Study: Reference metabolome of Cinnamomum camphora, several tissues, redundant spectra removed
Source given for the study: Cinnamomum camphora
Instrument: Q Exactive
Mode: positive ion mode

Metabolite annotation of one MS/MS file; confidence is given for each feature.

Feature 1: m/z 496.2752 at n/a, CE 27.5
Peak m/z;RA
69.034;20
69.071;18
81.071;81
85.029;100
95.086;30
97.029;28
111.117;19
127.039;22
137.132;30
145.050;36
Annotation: Ion C22H42NO11+, likely [M+NH4]+ of C22H38O11; structure open. Estimated probability 0.95.
Peaks: 145.050 C6H9O4+; 137.132 C10H17+; 127.039 C6H7O3+; 111.117 C8H15+; 97.029 C5H5O2+; 95.086 C7H11+; 85.029 C4H5O2+; 81.071 C6H9+; 69.071 C5H9+; 69.034 C4H5O+
Candidates for C22H38O11 [M+NH4]+, with the chance of each: Jasminoside N, CC(C)=CCCC(C)=CCOC1OC(COC2OC(CO)C(O)C(O)C2O)C(O)C(O)C1O: 0.12; C=CC(C)(CCC=C(C)C)OC1OC(CO)C(OC2OC(CO)C(O)C(O)C2O)C(O)C1O: 0.09; CC(C)=CCCC(C)=CCOC1OC(CO)C(OC2OC(CO)C(O)C(O)C2O)C(O)C1O: 0.06; C=CC(C)(CCC=C(C)C)OC1OC(COC2OC(CO)C(O)C(O)C2O)C(O)C(O)C1O (in silico): 0.03; none of these: 0.70

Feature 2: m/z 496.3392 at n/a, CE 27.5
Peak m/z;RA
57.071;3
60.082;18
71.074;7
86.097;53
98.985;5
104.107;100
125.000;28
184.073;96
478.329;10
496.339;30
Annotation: lysophosphatidylcholine; LPC 16:0; C24H50NO7P; [M+H]+. Branching and the place of the chain on the backbone are not determined.
Peaks: 496.339 precursor; 478.329 C24H49NO6P+ loss of H2O; 184.073 C5H15NO4P+; 125.000 C2H6O4P+; 104.107 C5H14NO+; 98.985 H4O4P+; 86.097 C5H12N+; 60.082 C3H10N+

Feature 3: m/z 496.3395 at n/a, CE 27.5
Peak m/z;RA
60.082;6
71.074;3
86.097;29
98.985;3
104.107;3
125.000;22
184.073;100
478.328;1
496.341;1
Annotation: Fragments are those of a lysophosphatidylcholine. Mass fits LPC 16:0, C24H50NO7P, as [M+H]+.
Peaks: 496.341 precursor; 184.073 C5H15NO4P+; 125.000 C2H6O4P+; 86.097 C5H12N+; 60.082 C3H10N+

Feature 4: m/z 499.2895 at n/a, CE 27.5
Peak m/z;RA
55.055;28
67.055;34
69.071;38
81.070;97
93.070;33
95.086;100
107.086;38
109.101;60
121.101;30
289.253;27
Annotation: The ion is C26H43O9+. Estimated probability 0.91.
Peaks: 289.253 C20H33O+; 121.101 C9H13+; 109.101 C8H13+; 107.086 C8H11+; 95.086 C7H11+; 93.070 C7H9+; 81.070 C6H9+; 69.071 C5H9+; 67.055 C5H7+; 55.055 C4H7+

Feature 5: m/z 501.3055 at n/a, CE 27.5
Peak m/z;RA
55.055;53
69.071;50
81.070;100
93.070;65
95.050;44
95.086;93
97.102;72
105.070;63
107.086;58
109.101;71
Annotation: Ion C26H45O9+, likely [M+H]+ of C26H44O9; structure open. Estimated probability 0.83.
Peaks: 109.101 C8H13+; 107.086 C8H11+; 105.070 C8H9+; 97.102 C7H13+; 95.086 C7H11+; 95.050 C6H7O+; 93.070 C7H9+; 81.070 C6H9+; 69.071 C5H9+; 55.055 C4H7+

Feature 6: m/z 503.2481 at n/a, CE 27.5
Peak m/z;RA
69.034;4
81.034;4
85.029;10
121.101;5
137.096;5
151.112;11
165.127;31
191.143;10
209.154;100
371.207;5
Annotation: Ion C24H39O11+, likely [M+H]+ of C24H38O11; structure open. Class: Fatty Acyls. Estimated probability 0.94.
Peaks: 371.207 C19H31O7+ loss of C5H8O4; 209.154 C13H21O2+; 191.143 C13H19O+; 165.127 C11H17O+; 151.112 C10H15O+; 137.096 C9H13O+; 121.101 C9H13+; 85.029 C4H5O2+; 81.034 C5H5O+; 69.034 C4H5O+

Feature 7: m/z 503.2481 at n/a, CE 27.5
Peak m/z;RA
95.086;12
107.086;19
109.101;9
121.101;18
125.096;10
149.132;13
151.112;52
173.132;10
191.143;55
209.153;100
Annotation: The ion is C24H39O11+. Class: Fatty Acyls. Estimated probability 0.99.
Peaks: 209.153 C13H21O2+; 191.143 C13H19O+; 173.132 C13H17+; 151.112 C10H15O+; 149.132 C11H17+; 125.096 C8H13O+; 121.101 C9H13+; 109.101 C8H13+; 107.086 C8H11+; 95.086 C7H11+

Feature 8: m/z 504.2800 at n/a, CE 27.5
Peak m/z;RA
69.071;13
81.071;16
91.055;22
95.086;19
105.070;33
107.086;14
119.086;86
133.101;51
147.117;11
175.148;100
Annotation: Ion C24H42NO10+, likely [M+NH4]+ of C24H38O10; structure open. Estimated probability 0.98.
Peaks: 175.148 C13H19+; 147.117 C11H15+; 133.101 C10H13+; 119.086 C9H11+; 107.086 C8H11+; 105.070 C8H9+; 95.086 C7H11+; 91.055 C7H7+; 81.071 C6H9+; 69.071 C5H9+

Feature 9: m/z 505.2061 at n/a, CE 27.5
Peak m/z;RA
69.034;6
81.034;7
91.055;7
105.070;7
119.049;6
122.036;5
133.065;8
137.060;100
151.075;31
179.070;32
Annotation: The ion is C26H33O10+. Estimated probability 0.98.
Peaks: 179.070 C10H11O3+; 151.075 C9H11O2+; 137.060 C8H9O2+; 133.065 C9H9O+; 119.049 C8H7O+; 105.070 C8H9+; 91.055 C7H7+; 81.034 C5H5O+; 69.034 C4H5O+

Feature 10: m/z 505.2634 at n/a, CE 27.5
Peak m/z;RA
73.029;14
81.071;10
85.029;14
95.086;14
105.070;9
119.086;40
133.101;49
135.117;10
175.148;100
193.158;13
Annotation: The ion is C24H41O11+. Estimated probability 0.98.
Peaks: 193.158 C13H21O+; 175.148 C13H19+; 135.117 C10H15+; 133.101 C10H13+; 119.086 C9H11+; 105.070 C8H9+; 95.086 C7H11+; 85.029 C4H5O2+; 81.071 C6H9+; 73.029 C3H5O2+

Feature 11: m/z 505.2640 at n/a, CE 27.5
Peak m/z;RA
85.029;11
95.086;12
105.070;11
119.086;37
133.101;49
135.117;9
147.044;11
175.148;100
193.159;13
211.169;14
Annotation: The ion is C24H41O11+. Estimated probability 0.98.
Peaks: 211.169 C13H23O2+; 193.159 C13H21O+; 175.148 C13H19+; 147.044 C9H7O2+; 135.117 C10H15+; 133.101 C10H13+; 119.086 C9H11+; 105.070 C8H9+; 95.086 C7H11+; 85.029 C4H5O2+

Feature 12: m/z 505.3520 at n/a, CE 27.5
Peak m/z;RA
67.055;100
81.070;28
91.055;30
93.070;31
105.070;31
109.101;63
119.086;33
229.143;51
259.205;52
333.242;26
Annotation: The ion is C30H49O6+. Estimated probability 0.99.
Peaks: 333.242 C21H33O3+ loss of C9H16O3; 259.205 C18H27O+; 229.143 C12H21O4+; 119.086 C9H11+; 109.101 C8H13+; 105.070 C8H9+; 93.070 C7H9+; 91.055 C7H7+; 81.070 C6H9+; 67.055 C5H7+

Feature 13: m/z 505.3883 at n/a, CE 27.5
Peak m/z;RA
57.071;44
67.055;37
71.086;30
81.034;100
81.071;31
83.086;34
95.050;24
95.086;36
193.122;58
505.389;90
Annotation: The ion is C31H53O5+. Estimated probability 0.97.
Peaks: 505.389 precursor; 193.122 C12H17O2+; 95.086 C7H11+; 95.050 C6H7O+; 83.086 C6H11+; 81.071 C6H9+; 81.034 C5H5O+; 71.086 C5H11+; 67.055 C5H7+; 57.071 C4H9+

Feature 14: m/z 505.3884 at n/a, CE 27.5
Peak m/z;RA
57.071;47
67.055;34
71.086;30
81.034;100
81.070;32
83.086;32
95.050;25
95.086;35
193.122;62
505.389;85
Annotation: The ion is C31H53O5+. Estimated probability 0.97.
Peaks: 505.389 precursor; 193.122 C12H17O2+; 95.086 C7H11+; 95.050 C6H7O+; 83.086 C6H11+; 81.070 C6H9+; 81.034 C5H5O+; 71.086 C5H11+; 67.055 C5H7+; 57.071 C4H9+

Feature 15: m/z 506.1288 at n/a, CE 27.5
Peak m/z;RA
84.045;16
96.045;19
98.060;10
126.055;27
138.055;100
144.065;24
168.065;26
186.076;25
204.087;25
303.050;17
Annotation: The ion is C23H24NO12+. Class: Flavonoids. Estimated probability 1.00.
Peaks: 303.050 C15H11O7+; 204.087 C8H14NO5+; 186.076 C8H12NO4+; 168.065 C8H10NO3+; 144.065 C6H10NO3+; 138.055 C7H8NO2+; 126.055 C6H8NO2+; 98.060 C5H8NO+; 96.045 C5H6NO+; 84.045 C4H6NO+

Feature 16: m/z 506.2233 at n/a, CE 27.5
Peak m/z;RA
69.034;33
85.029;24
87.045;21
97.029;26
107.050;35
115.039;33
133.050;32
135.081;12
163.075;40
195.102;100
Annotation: Ion C22H36NO12+, likely [M+NH4]+ of C22H32O12; structure open. Class: Organooxygen compounds. Estimated probability 0.94.
Peaks: 195.102 C11H15O3+; 163.075 C10H11O2+; 135.081 C9H11O+; 133.050 C5H9O4+; 115.039 C5H7O3+; 107.050 C7H7O+; 97.029 C5H5O2+; 87.045 C4H7O2+; 85.029 C4H5O2+; 69.034 C4H5O+
Candidates for C22H32O12 [M+NH4]+, with the chance of each: C=CCc1cc(OC)c(OC2OC(COC3OCC(O)(CO)C3O)C(O)C(O)C2O)c(OC)c1 (in silico): 0.19; none of these: 0.81

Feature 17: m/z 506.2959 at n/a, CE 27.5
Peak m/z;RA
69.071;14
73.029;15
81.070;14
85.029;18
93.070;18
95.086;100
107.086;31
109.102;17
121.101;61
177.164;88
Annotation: The ion is C24H44NO10+. Estimated probability 0.98.
Peaks: 177.164 C13H21+; 121.101 C9H13+; 109.102 C8H13+; 107.086 C8H11+; 95.086 C7H11+; 93.070 C7H9+; 85.029 C4H5O2+; 81.070 C6H9+; 73.029 C3H5O2+; 69.071 C5H9+

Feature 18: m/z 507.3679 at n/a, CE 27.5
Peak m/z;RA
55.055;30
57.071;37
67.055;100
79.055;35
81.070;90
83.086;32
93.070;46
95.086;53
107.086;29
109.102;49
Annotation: The ion is C30H51O6+. Estimated probability 0.99.
Peaks: 109.102 C8H13+; 107.086 C8H11+; 95.086 C7H11+; 93.070 C7H9+; 83.086 C6H11+; 81.070 C6H9+; 79.055 C6H7+; 67.055 C5H7+; 57.071 C4H9+; 55.055 C4H7+

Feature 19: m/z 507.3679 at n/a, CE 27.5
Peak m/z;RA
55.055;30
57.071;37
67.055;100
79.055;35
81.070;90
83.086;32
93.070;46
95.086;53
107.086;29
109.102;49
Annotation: The ion is C30H51O6+. Estimated probability 0.99.
Peaks: 109.102 C8H13+; 107.086 C8H11+; 95.086 C7H11+; 93.070 C7H9+; 83.086 C6H11+; 81.070 C6H9+; 79.055 C6H7+; 67.055 C5H7+; 57.071 C4H9+; 55.055 C4H7+

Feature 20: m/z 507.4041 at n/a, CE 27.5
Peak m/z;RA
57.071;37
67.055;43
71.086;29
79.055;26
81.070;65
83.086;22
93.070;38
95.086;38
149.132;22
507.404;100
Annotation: Ion formula probably C31H55O5+.
Peaks: 507.404 precursor; 149.132 C11H17+; 95.086 C7H11+; 93.070 C7H9+; 83.086 C6H11+; 81.070 C6H9+; 79.055 C6H7+; 71.086 C5H11+; 67.055 C5H7+; 57.071 C4H9+

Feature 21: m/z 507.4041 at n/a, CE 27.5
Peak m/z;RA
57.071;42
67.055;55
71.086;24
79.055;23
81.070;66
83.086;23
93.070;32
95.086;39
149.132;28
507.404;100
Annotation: Ion formula probably C31H55O5+.
Peaks: 507.404 precursor; 149.132 C11H17+; 95.086 C7H11+; 93.070 C7H9+; 83.086 C6H11+; 81.070 C6H9+; 79.055 C6H7+; 71.086 C5H11+; 67.055 C5H7+; 57.071 C4H9+

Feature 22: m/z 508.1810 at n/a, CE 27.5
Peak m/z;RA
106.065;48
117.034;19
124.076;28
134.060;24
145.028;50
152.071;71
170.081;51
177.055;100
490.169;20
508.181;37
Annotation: Ion C24H30NO11+, likely [M+H]+ of C24H29NO11; structure open. Estimated probability 0.97.
Peaks: 508.181 precursor; 177.055 C10H9O3+; 170.081 C8H12NO3+; 152.071 C8H10NO2+; 145.028 C9H5O2+; 134.060 C8H8NO+; 124.076 C7H10NO+; 117.034 C8H5O+; 106.065 C7H8N+
Candidates for C24H29NO11 [M+H]+, with the chance of each: COc1cc(C=CC(=O)OCC2OC(OCc3cnc(C)c(O)c3CO)C(O)C(O)C2O)ccc1O (in silico): 0.17; none of these: 0.83

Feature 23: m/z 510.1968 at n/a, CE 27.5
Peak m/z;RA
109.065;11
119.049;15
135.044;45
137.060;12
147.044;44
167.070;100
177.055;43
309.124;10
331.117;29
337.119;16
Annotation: Ion C24H32NO11+, likely [M+NH4]+ of C24H28O11; structure open. Estimated probability 0.98.
Peaks: 331.117 C18H19O6+ loss of C6H13NO5; 177.055 C10H9O3+; 167.070 C9H11O3+; 147.044 C9H7O2+; 137.060 C8H9O2+; 135.044 C8H7O2+; 119.049 C8H7O+; 109.065 C7H9O+

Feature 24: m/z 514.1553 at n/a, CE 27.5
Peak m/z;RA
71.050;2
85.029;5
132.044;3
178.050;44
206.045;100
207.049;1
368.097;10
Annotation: The ion is C22H28NO13+. Estimated probability 0.97.
Peaks: 368.097 C16H18NO9+ loss of C6H10O4; 206.045 C10H8NO4+; 178.050 C9H8NO3+; 85.029 C4H5O2+

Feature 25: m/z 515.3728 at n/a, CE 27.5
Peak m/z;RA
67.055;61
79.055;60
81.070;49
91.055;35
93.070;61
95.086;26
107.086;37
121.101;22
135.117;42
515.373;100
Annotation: The ion is C32H51O5+. Estimated probability 0.99.
Peaks: 515.373 precursor; 135.117 C10H15+; 121.101 C9H13+; 107.086 C8H11+; 95.086 C7H11+; 93.070 C7H9+; 91.055 C7H7+; 81.070 C6H9+; 79.055 C6H7+; 67.055 C5H7+

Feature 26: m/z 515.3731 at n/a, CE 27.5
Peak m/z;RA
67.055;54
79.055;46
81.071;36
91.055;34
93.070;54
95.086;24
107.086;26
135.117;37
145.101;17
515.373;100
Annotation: The ion is C32H51O5+. Estimated probability 0.99.
Peaks: 515.373 precursor; 145.101 C11H13+; 135.117 C10H15+; 107.086 C8H11+; 95.086 C7H11+; 93.070 C7H9+; 91.055 C7H7+; 81.071 C6H9+; 79.055 C6H7+; 67.055 C5H7+

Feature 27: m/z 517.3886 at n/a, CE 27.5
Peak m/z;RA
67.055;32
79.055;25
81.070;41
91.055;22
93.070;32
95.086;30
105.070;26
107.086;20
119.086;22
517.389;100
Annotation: The ion is C32H53O5+. Estimated probability 0.98.
Peaks: 517.389 precursor; 119.086 C9H11+; 107.086 C8H11+; 105.070 C8H9+; 95.086 C7H11+; 93.070 C7H9+; 91.055 C7H7+; 81.070 C6H9+; 79.055 C6H7+; 67.055 C5H7+

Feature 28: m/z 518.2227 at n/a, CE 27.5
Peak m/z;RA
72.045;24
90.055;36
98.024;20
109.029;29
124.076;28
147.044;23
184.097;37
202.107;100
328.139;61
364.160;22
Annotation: Ion C23H36NO12+, likely [M+H]+ of C23H35NO12; structure open. Estimated probability 0.91.
Peaks: 364.160 C15H26NO9+ loss of C8H10O3; 328.139 C15H22NO7+ loss of C8H14O5; 202.107 C9H16NO4+; 184.097 C9H14NO3+; 147.044 C9H7O2+; 124.076 C7H10NO+; 109.029 C6H5O2+; 98.024 C4H4NO2+; 90.055 C3H8NO2+; 72.045 C3H6NO+

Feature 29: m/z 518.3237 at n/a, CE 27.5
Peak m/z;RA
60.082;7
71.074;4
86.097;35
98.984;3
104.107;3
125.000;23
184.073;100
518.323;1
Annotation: Fragments are those of a lysophosphatidylcholine. Mass fits LPC 18:3, C26H48NO7P, as [M+H]+. The chain is known only by its carbons and double bonds.
Peaks: 518.323 precursor; 184.073 C5H15NO4P+; 125.000 C2H6O4P+; 86.097 C5H12N+; 60.082 C3H10N+

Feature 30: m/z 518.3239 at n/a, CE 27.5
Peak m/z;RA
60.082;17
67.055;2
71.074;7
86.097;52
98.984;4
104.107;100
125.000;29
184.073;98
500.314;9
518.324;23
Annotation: Fragments are those of a lysophosphatidylcholine. Mass fits LPC 18:3, C26H48NO7P, as [M+H]+.
Peaks: 518.324 precursor; 500.314 C26H47NO6P+ loss of H2O; 184.073 C5H15NO4P+; 125.000 C2H6O4P+; 104.107 C5H14NO+; 98.984 H4O4P+; 86.097 C5H12N+; 60.082 C3H10N+

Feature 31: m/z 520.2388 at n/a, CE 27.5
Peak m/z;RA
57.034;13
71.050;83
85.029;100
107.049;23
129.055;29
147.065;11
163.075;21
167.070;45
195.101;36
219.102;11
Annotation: Ion C23H38NO12+, likely [M+NH4]+ of C23H34O12; structure open. Class: Organooxygen compounds. Estimated probability 0.96.
Peaks: 219.102 C13H15O3+; 195.101 C11H15O3+; 167.070 C9H11O3+; 163.075 C10H11O2+; 147.065 C6H11O4+; 129.055 C6H9O3+; 107.049 C7H7O+; 85.029 C4H5O2+; 71.050 C4H7O+; 57.034 C3H5O+
Candidates for C23H34O12 [M+NH4]+, with the chance of each: CC=Cc1cc(OC)c(OC2OC(COC3OC(C)C(O)C(O)C3O)C(O)C(O)C2O)c(OC)c1: 0.26; none of these: 0.74

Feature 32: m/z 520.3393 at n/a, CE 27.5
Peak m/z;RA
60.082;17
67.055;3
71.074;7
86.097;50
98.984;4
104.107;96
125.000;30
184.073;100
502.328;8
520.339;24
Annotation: LPC 18:2, C26H50NO7P, [M+H]+; lysophosphatidylcholine by its class-specific fragments. The chain is known only by its carbons and double bonds.
Peaks: 520.339 precursor; 502.328 C26H49NO6P+ loss of H2O; 184.073 C5H15NO4P+; 125.000 C2H6O4P+; 104.107 C5H14NO+; 98.984 H4O4P+; 86.097 C5H12N+; 60.082 C3H10N+

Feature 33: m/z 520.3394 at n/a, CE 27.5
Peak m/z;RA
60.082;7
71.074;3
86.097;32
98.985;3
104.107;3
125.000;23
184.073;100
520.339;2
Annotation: Lipid: LPC 18:2 (C26H50NO7P, [M+H]+).
Peaks: 520.339 precursor; 184.073 C5H15NO4P+; 125.000 C2H6O4P+; 86.097 C5H12N+; 60.082 C3H10N+

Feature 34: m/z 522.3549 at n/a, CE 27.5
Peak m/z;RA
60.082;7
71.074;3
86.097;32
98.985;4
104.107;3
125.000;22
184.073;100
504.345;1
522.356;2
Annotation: LPC 18:1, C26H52NO7P, [M+H]+; lysophosphatidylcholine by its class-specific fragments. The chain is known only by its carbons and double bonds.
Peaks: 522.356 precursor; 184.073 C5H15NO4P+; 125.000 C2H6O4P+; 86.097 C5H12N+; 60.082 C3H10N+

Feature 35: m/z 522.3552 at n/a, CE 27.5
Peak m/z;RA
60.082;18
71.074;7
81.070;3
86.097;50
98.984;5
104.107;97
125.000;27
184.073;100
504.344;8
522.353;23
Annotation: Level 3: LPC 18:1 | C26H52NO7P | [M+H]+.
Peaks: 522.353 precursor; 504.344 C26H51NO6P+ loss of H2O; 184.073 C5H15NO4P+; 125.000 C2H6O4P+; 104.107 C5H14NO+; 98.984 H4O4P+; 86.097 C5H12N+; 60.082 C3H10N+

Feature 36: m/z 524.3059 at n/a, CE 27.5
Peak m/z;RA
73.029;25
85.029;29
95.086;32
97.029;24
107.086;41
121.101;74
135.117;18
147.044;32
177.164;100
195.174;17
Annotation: Ion C24H46NO11+, likely [M+NH4]+ of C24H42O11; structure open. Class: Prenol lipids. Estimated probability 0.95.
Peaks: 195.174 C13H23O+; 177.164 C13H21+; 147.044 C9H7O2+; 135.117 C10H15+; 121.101 C9H13+; 107.086 C8H11+; 97.029 C5H5O2+; 95.086 C7H11+; 85.029 C4H5O2+; 73.029 C3H5O2+

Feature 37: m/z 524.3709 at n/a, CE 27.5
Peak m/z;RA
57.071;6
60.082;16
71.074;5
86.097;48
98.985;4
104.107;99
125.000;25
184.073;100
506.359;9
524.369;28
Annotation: Level 3: LPC 18:0 | C26H54NO7P | [M+H]+.
Peaks: 524.369 precursor; 184.073 C5H15NO4P+; 125.000 C2H6O4P+; 104.107 C5H14NO+; 86.097 C5H12N+; 60.082 C3H10N+; 57.071 C4H9+

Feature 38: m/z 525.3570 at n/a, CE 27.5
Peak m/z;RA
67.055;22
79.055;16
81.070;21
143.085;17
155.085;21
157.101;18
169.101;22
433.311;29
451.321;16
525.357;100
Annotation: The ion is C33H49O5+. Estimated probability 0.99.
Peaks: 525.357 precursor; 451.321 C30H43O3+ loss of C3H6O2; 433.311 C30H41O2+ loss of C3H8O3; 169.101 C13H13+; 157.101 C12H13+; 155.085 C12H11+; 143.085 C11H11+; 81.070 C6H9+; 79.055 C6H7+; 67.055 C5H7+
